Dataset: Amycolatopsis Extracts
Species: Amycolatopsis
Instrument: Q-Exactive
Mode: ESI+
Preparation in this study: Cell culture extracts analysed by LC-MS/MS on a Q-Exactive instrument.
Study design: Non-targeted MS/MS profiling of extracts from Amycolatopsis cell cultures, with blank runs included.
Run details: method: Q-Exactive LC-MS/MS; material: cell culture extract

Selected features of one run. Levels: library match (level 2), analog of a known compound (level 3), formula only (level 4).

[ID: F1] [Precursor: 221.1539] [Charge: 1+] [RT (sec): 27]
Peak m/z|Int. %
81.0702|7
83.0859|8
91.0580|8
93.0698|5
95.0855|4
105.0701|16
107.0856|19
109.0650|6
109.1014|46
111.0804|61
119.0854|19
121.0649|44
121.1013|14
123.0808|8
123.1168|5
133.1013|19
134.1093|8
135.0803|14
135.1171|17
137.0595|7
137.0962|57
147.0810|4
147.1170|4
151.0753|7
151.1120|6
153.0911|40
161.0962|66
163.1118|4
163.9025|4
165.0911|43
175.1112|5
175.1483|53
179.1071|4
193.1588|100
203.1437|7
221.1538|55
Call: Ion formula C14H21O2+; adduct and structure open.
Peak formulas, by exact mass: 81.0702: C6H9+ | 83.0859: C6H11+ | 93.0698: C7H9+ | 95.0855: C7H11+ | 105.0701: C8H9+ | 107.0856: C8H11+ | 109.0650: C7H9O+ | 109.1014: C8H13+ | 111.0804: C7H11O+ | 119.0854: C9H11+ | 121.0649: C8H9O+ | 121.1013: C9H13+ | 123.0808: C8H11O+ loss of C6H10O | 123.1168: C9H15+ loss of C5H6O2 | 133.1013: C10H13+ loss of C4H8O2 | 135.0803: C9H11O+ loss of C5H10O | 135.1171: C10H15+ loss of C4H6O2 | 137.0595: C8H9O2+ loss of C6H12 | 137.0962: C9H13O+ loss of C5H8O | 147.0810: C10H11O+ loss of C4H10O | 151.0753: C9H11O2+ loss of C5H10 | 151.1120: C10H15O+ loss of C4H6O | 153.0911: C9H13O2+ loss of C5H8 | 161.0962: C11H13O+ loss of C3H8O | 165.0911: C10H13O2+ loss of C4H8 | 175.1112: C12H15O+ loss of C2H6O | 175.1483: C13H19+ loss of CH2O2 | 179.1071: C11H15O2+ loss of C3H6 | 193.1588: C13H21O+ loss of CO | 203.1437: C14H19O+ loss of H2O | 221.1538: C14H21O2+ (precursor)

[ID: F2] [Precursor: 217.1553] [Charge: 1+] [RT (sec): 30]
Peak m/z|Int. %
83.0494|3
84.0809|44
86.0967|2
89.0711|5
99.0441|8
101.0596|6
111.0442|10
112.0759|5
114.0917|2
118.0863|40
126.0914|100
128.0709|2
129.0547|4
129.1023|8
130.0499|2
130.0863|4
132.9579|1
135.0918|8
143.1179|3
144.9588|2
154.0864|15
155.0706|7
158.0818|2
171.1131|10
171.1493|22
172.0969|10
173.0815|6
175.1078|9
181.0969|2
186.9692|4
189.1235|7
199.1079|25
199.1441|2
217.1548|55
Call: Ion C10H21N2O3+, likely [M+H]+ of C10H20N2O3; structure open.
Peak formulas, by exact mass: 84.0809: C5H10N+ | 89.0711: C3H9N2O+ | 99.0441: C5H7O2+ | 101.0596: C5H9O2+ | 111.0442: C6H7O2+ | 112.0759: C6H10NO+ | 118.0863: C5H12NO2+ loss of C5H9NO | 126.0914: C7H12NO+ loss of C3H9NO2 | 129.0547: C6H9O3+ loss of C4H12N2 | 129.1023: C6H13N2O+ loss of C4H8O2 | 130.0863: C6H12NO2+ loss of C4H9NO | 135.0918: C8H11N2+ loss of C2H10O3 | 154.0864: C8H12NO2+ loss of C2H9NO | 171.1131: C8H15N2O2+ loss of C2H6O | 171.1493: C9H19N2O+ loss of CH2O2 | 172.0969: C8H14NO3+ loss of C2H7N | 175.1078: C7H15N2O3+ loss of C3H6 | 189.1235: C8H17N2O3+ loss of C2H4 | 217.1548: C10H21N2O3+ (precursor)

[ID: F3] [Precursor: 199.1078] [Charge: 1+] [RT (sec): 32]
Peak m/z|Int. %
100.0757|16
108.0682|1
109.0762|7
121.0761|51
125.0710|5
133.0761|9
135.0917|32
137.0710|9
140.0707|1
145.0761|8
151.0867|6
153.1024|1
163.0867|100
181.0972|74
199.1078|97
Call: Ion formula C9H15N2O3+; adduct and structure open. Class: Diazines.
Peak formulas, by exact mass: 100.0757: C5H10NO+ loss of C4H5NO2 | 109.0762: C6H9N2+ loss of C3H6O3 | 121.0761: C7H9N2+ loss of C2H6O3 | 125.0710: C6H9N2O+ loss of C3H6O2 | 133.0761: C8H9N2+ loss of CH6O3 | 135.0917: C8H11N2+ loss of CH2O2 + H2O | 137.0710: C7H9N2O+ loss of C2H6O2 | 145.0761: C9H9N2+ loss of 3 H2O | 151.0867: C8H11N2O+ loss of CH4O2 | 163.0867: C9H11N2O+ loss of 2 H2O | 181.0972: C9H13N2O2+ loss of H2O | 199.1078: C9H15N2O3+ (precursor)

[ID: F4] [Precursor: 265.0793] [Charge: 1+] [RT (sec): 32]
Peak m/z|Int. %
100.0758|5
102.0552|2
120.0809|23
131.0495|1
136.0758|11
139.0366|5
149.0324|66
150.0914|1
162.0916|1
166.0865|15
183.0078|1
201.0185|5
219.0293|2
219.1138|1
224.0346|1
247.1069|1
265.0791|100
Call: Ion C10H14N2NaO5+, likely [M+Na]+ of C10H14N2O5; structure open. Class: Pyrimidine nucleosides.
Structure candidates for C10H14N2O5 [M+Na]+, most likely first: Thymidine, Cc1cn(C2CC(O)C(CO)O2)c(=O)[nH]c1=O (20%) | something else (80%)
Peak formulas, by exact mass: 100.0758: C5H10NO+ | 120.0809: C8H10N+ | 136.0758: C8H10NO+ | 139.0366: C5H8NaO3+ | 149.0324: C5H6N2NaO2+ | 166.0865: C9H12NO2+ loss of CH2NNaO3 | 265.0791: C10H14N2NaO5+ (precursor)

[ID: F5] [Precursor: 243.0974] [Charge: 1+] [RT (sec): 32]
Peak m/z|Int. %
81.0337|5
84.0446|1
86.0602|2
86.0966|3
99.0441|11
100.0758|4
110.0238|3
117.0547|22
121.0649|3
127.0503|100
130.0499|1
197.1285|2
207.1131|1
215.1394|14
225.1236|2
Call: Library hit: Thymidine; C10H14N2O5; [M+H]+; c1c(C)c(=O)[nH]c(=O)n1C1CC(O)C(CO)O1. A positional isomer or stereoisomer could give the same spectrum.
Peak formulas, by exact mass: 81.0337: C5H5O+ | 99.0441: C5H7O2+ | 110.0238: C5H4NO2+ | 117.0547: C5H9O3+ (piece *C1CC(O)C(CO)O1) | 127.0503: C5H7N2O2+ (piece *n1cc(C)c(=O)[nH]c1=O)

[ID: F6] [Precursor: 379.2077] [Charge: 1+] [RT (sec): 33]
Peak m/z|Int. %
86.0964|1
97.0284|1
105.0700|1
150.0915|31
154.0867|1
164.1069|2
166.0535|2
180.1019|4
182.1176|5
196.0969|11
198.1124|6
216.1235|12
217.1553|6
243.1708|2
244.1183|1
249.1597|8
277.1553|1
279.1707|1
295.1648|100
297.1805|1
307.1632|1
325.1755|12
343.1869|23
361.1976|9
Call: Ion C16H31N2O8+, likely [M+H]+ of C16H30N2O8; structure open.
Structure candidates for C16H30N2O8 [M+H]+, most likely first: CC(C)C(NC(=O)C(NCC(=O)C(O)C(O)C(O)CO)C(C)C)C(=O)O (in silico) (15%) | CC(C)C(NC(=O)C(NCC1(O)OCC(O)C(O)C1O)C(C)C)C(=O)O (in silico) (4%) | something else (81%)
Peak formulas, by exact mass: 150.0915: C9H12NO+ | 180.1019: C10H14NO2+ | 182.1176: C10H16NO2+ | 196.0969: C10H14NO3+ | 198.1124: C10H16NO3+ | 216.1235: C10H18NO4+ | 217.1553: C10H21N2O3+ | 249.1597: C14H21N2O2+ | 295.1648: C15H23N2O4+ loss of CH8O4 | 325.1755: C16H25N2O5+ loss of 3 H2O | 343.1869: C16H27N2O6+ loss of 2 H2O | 361.1976: C16H29N2O7+ loss of H2O

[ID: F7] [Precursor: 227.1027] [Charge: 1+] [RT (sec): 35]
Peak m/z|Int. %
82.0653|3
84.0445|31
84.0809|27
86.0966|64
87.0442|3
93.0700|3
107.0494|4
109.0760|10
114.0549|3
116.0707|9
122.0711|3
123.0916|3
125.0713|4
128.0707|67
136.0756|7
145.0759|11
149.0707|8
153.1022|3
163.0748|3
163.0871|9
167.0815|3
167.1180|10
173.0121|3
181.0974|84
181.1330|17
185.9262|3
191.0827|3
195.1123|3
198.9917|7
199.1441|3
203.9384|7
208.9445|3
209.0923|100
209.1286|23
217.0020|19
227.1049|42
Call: Ion C10H15N2O4+, likely [M+H]+ of C10H14N2O4; structure open.
Structure candidates for C10H14N2O4 [M+H]+, most likely first: Cyclo(Pro-Glu), O=C(O)CCC1NC(=O)C2CCCN2C1=O (26%) | something else (74%)
Peak formulas, by exact mass: 84.0445: C4H6NO+ | 84.0809: C5H10N+ | 86.0966: C5H12N+ | 109.0760: C6H9N2+ | 116.0707: C5H10NO2+ | 128.0707: C6H10NO2+ loss of C4H5NO2 | 136.0756: C8H10NO+ loss of C2H5NO3 | 145.0759: C9H9N2+ loss of CH6O4 | 149.0707: C8H9N2O+ loss of C2H6O3 | 163.0871: C9H11N2O+ loss of CH2O2 + H2O | 181.0974: C9H13N2O2+ loss of CH2O2 | 209.0923: C10H13N2O3+ loss of H2O | 227.1049: C10H15N2O4+ (precursor)

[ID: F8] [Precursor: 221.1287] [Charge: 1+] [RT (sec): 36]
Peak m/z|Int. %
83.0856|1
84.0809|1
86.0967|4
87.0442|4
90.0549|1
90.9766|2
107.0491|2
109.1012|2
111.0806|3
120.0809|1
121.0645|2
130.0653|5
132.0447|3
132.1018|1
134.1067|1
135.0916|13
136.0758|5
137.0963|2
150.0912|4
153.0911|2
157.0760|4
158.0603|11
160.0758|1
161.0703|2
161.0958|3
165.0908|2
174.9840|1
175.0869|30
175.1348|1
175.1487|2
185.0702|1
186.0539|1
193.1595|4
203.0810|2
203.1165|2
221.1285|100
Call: Tentative composition C12H17N2O2+.
Peak formulas, by exact mass: 86.0967: C5H12N+ | 87.0442: C4H7O2+ | 107.0491: C7H7O+ | 109.1012: C8H13+ | 111.0806: C7H11O+ | 121.0645: C8H9O+ | 130.0653: C9H8N+ loss of C3H9NO2 | 132.0447: C8H6NO+ loss of C4H11NO | 135.0916: C8H11N2+ loss of C4H6O2 | 136.0758: C8H10NO+ loss of C4H7NO | 150.0912: C9H12NO+ loss of C3H5NO | 153.0911: C9H13O2+ loss of C3H4N2 | 157.0760: C10H9N2+ loss of C2H8O2 | 158.0603: C10H8NO+ loss of C2H9NO | 161.0703: C9H9N2O+ loss of C3H8O | 161.0958: C11H13O+ loss of CH4N2O | 165.0908: C10H13O2+ loss of C2H4N2 | 175.0869: C10H11N2O+ loss of C2H6O | 221.1285: C12H17N2O2+ (precursor)

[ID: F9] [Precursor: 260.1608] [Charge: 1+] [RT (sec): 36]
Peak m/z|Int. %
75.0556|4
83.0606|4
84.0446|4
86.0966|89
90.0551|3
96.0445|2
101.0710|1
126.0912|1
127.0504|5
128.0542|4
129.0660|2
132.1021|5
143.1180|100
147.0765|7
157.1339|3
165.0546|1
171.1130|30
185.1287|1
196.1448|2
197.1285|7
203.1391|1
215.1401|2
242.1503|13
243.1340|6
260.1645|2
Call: Ion C11H22N3O4+, likely [M+H]+ of C11H21N3O4; structure open.
Structure candidates for C11H21N3O4 [M+H]+, most likely first: Gly-Ile-Ala, CCC(C)C(NC(=O)CN)C(=O)NC(C)C(=O)O (22%) | Gly-Leu-Ala, CC(C)CC(NC(=O)CN)C(=O)NC(C)C(=O)O (6%) | Gly-Ala-Ile, CCC(C)C(NC(=O)C(C)NC(=O)CN)C(=O)O (5%) | something else (67%)
Peak formulas, by exact mass: 75.0556: C2H7N2O+ | 83.0606: C4H7N2+ | 86.0966: C5H12N+ | 127.0504: C5H7N2O2+ | 132.1021: C6H14NO2+ | 143.1180: C7H15N2O+ | 147.0765: C5H11N2O3+ | 171.1130: C8H15N2O2+ loss of C3H7NO2 | 197.1285: C10H17N2O2+ loss of CH5NO2 | 242.1503: C11H20N3O3+ loss of H2O | 243.1340: C11H19N2O4+ loss of NH3

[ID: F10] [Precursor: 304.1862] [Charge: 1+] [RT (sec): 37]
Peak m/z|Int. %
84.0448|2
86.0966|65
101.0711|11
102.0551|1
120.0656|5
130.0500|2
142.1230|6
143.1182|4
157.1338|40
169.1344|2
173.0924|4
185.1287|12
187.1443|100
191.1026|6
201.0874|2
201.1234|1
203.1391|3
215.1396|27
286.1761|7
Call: Ion C13H26N3O5+, likely [M+H]+ of C13H25N3O5; structure open.
Structure candidates for C13H25N3O5 [M+H]+, most likely first: Leu-Ala-Thr, CC(C)CC(N)C(=O)NC(C)C(=O)NC(C(=O)O)C(C)O (11%) | something else (89%)
Peak formulas, by exact mass: 86.0966: C5H12N+ | 101.0711: C4H9N2O+ | 120.0656: C4H10NO3+ | 142.1230: C8H16NO+ | 143.1182: C7H15N2O+ | 157.1338: C8H17N2O+ | 185.1287: C9H17N2O2+ | 187.1443: C9H19N2O2+ | 191.1026: C7H15N2O4+ | 215.1396: C10H19N2O3+ loss of C3H7NO2 | 286.1761: C13H24N3O4+ loss of H2O

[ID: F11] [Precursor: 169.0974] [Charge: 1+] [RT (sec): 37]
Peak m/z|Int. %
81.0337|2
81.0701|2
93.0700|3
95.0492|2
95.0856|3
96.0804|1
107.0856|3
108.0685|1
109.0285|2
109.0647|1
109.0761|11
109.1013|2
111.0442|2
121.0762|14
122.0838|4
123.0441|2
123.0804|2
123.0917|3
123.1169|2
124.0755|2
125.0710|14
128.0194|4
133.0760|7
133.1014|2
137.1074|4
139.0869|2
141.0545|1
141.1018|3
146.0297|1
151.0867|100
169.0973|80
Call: Ion C8H13N2O2+, likely [M+H]+ of C8H12N2O2; structure open.
Structure candidates for C8H12N2O2 [M+H]+, most likely first: 2-[5-(2-hydroxyethyl)pyrazin-2-yl]ethanol, OCCc1cnc(CCO)cn1 (5%) | Cc1cncc(CC(O)CO)n1 (in silico) (4%) | Cc1cnc(CC(O)CO)cn1 (in silico) (4%) | something else (87%)
Peak formulas, by exact mass: 109.0761: C6H9N2+ loss of C2H4O2 | 121.0762: C7H9N2+ loss of CH4O2 | 125.0710: C6H9N2O+ loss of C2H4O | 133.0760: C8H9N2+ loss of 2 H2O | 151.0867: C8H11N2O+ loss of H2O | 169.0973: C8H13N2O2+ (precursor)

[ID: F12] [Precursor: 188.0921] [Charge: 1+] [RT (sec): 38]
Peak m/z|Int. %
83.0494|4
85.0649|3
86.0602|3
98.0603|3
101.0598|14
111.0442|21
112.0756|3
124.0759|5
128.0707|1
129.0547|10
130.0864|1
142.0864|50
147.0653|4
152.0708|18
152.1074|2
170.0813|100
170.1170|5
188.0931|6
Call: Ion formula C8H14NO4+; adduct and structure open.
Peak formulas, by exact mass: 101.0598: C5H9O2+ loss of C3H5NO2 | 111.0442: C6H7O2+ loss of C2H7NO2 | 124.0759: C7H10NO+ loss of CH2O2 + H2O | 129.0547: C6H9O3+ loss of C2H5NO | 142.0864: C7H12NO2+ loss of CH2O2 | 152.0708: C8H10NO2+ loss of 2 H2O | 170.0813: C8H12NO3+ loss of H2O | 188.0931: C8H14NO4+ (precursor)

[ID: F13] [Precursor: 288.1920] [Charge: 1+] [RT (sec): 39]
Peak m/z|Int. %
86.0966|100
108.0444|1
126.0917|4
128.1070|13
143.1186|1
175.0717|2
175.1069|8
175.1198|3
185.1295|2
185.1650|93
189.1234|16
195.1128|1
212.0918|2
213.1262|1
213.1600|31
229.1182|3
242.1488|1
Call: Ion C13H26N3O4+, likely [M+H]+ of C13H25N3O4; structure open.
Peak formulas, by exact mass: 86.0966: C5H12N+ | 128.1070: C7H14NO+ | 175.1069: C7H15N2O3+ | 185.1650: C10H21N2O+ | 189.1234: C8H17N2O3+ loss of C5H9NO | 213.1600: C11H21N2O2+ loss of C2H5NO2

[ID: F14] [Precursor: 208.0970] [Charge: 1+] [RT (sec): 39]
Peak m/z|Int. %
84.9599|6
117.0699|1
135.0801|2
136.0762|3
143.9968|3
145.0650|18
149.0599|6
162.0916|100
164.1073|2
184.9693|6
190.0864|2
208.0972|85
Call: Ion C11H14NO3+, likely [M+H]+ of C11H13NO3; structure open.
Peak formulas, by exact mass: 145.0650: C10H9O+ loss of CH5NO2 | 149.0599: C9H9O2+ loss of C2H5NO | 162.0916: C10H12NO+ loss of CH2O2 | 208.0972: C11H14NO3+ (precursor)

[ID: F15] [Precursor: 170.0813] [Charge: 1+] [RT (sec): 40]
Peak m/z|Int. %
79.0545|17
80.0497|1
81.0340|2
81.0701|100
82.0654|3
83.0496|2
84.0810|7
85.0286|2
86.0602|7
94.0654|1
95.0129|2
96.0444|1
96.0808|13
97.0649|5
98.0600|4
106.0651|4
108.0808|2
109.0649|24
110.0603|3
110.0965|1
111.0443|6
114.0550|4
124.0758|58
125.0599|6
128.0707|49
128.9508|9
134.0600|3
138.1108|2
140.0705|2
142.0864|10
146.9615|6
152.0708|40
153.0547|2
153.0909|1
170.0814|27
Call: Ion formula C8H12NO3+; adduct and structure open.
Peak formulas, by exact mass: 79.0545: C6H7+ loss of C2H5NO3 | 81.0701: C6H9+ loss of C2H3NO3 | 84.0810: C5H10N+ loss of C3H2O3 | 86.0602: C4H8NO+ loss of C4H4O2 | 96.0808: C6H10N+ loss of C2H2O3 | 97.0649: C6H9O+ loss of C2H3NO2 | 109.0649: C7H9O+ loss of CH3NO2 | 111.0443: C6H7O2+ loss of C2H5NO | 114.0550: C5H8NO2+ loss of C3H4O | 124.0758: C7H10NO+ loss of CH2O2 | 125.0599: C7H9O2+ loss of CH3NO | 128.0707: C6H10NO2+ loss of C2H2O | 142.0864: C7H12NO2+ loss of CO | 152.0708: C8H10NO2+ loss of H2O | 170.0814: C8H12NO3+ (precursor)

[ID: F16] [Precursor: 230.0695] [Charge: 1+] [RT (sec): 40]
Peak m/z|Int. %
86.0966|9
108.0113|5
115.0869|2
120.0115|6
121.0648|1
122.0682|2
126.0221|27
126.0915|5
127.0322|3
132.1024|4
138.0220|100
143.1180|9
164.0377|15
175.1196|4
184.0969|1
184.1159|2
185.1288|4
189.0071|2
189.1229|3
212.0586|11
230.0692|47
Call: Neutral formula C6H15NO6S ([M+H]+); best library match TES, SMILES O=S(=O)(O)CCNC(CO)(CO)CO. Regioisomers cannot be ruled out by MS2.
Peak formulas, by exact mass: 108.0113: C2H6NO2S+ | 120.0115: C3H6NO2S+ | 126.0221: C2H8NO3S+ | 138.0220: C3H8NO3S+ loss of C3H8O3 | 164.0377: C5H10NO3S+ loss of CH6O3 | 212.0586: C6H14NO5S+ loss of H2O | 230.0692: C6H16NO6S+ (precursor)

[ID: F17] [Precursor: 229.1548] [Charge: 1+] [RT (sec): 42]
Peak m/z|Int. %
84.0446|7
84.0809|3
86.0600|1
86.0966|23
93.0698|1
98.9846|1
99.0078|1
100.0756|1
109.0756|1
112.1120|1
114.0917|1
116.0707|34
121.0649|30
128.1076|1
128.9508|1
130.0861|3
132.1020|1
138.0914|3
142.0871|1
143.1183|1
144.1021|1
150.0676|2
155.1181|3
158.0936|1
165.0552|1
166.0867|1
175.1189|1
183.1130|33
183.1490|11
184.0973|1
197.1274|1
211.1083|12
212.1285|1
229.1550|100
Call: Ion C11H21N2O3+, likely [M+H]+ of C11H20N2O3; structure open.
Peak formulas, by exact mass: 84.0446: C4H6NO+ | 84.0809: C5H10N+ | 86.0966: C5H12N+ | 116.0707: C5H10NO2+ | 121.0649: C8H9O+ | 130.0861: C6H12NO2+ loss of C5H9NO | 138.0914: C8H12NO+ loss of C3H9NO2 | 155.1181: C8H15N2O+ loss of C3H6O2 | 183.1130: C9H15N2O2+ loss of C2H6O | 183.1490: C10H19N2O+ loss of CH2O2 | 229.1550: C11H21N2O3+ (precursor)

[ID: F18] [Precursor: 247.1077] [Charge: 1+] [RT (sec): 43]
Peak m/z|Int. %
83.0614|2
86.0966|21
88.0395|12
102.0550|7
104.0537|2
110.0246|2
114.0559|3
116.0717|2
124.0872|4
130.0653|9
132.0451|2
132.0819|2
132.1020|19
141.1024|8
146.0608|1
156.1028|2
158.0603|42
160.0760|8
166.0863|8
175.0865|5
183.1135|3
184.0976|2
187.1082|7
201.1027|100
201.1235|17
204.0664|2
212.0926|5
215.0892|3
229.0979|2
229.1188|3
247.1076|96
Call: Ion C13H15N2O3+, likely [M+H]+ of C13H14N2O3; structure open.
Structure candidates for C13H14N2O3 [M+H]+, most likely first: CC1NC(C(=O)O)CC12C(=O)Nc1ccccc12 (in silico) (13%) | something else (87%)
Peak formulas, by exact mass: 88.0395: C3H6NO2+ | 102.0550: C4H8NO2+ | 130.0653: C9H8N+ | 158.0603: C10H8NO+ loss of C3H7NO2 | 160.0760: C10H10NO+ loss of C3H5NO2 | 166.0863: C9H12NO2+ loss of C4H3NO | 175.0865: C10H11N2O+ loss of C3H4O2 | 201.1027: C12H13N2O+ loss of CH2O2 | 247.1076: C13H15N2O3+ (precursor)
